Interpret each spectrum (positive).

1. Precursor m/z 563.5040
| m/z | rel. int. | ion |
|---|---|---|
| 563.503 | 100 | precursor |
| 95.086 | 53 | C7H11+ |
| 81.070 | 46 | C6H9+ |
| 83.086 | 32 | C6H11+ |
| 109.101 | 28 | C8H13+ |
| 97.101 | 19 | C7H13+ |
| 85.101 | 15 | C6H13+ |
| 121.101 | 12 | C9H13+ |
| 123.117 | 12 | C9H15+ |
| 107.086 | 10 | C8H11+ |
Interpretation: Ion C36H67O4+, likely [M+H-H2O]+ of C36H68O5; structure open. Likely class: Glycerolipids. Estimated probability 0.92. Retention 20.1 min.

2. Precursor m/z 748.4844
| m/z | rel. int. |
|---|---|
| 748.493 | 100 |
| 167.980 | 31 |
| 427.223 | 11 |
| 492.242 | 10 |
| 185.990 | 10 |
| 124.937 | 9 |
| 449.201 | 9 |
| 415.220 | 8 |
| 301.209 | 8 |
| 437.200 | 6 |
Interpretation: Unknown. Retention 20.1 min.

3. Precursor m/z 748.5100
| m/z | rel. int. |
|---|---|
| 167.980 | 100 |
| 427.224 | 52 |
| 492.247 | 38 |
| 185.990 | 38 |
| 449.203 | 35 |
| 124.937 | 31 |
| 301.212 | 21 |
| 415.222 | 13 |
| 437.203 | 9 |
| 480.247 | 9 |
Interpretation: No annotation. Retention 20.2 min.

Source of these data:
Organism: Fusarium culmorum
Mass spectrometer: Q-Exactive
Preparation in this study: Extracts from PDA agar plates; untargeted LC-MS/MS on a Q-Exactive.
Treatment: monoculture
Medium: PDA agar
Dataset: Fusarium - Serratia Interaction
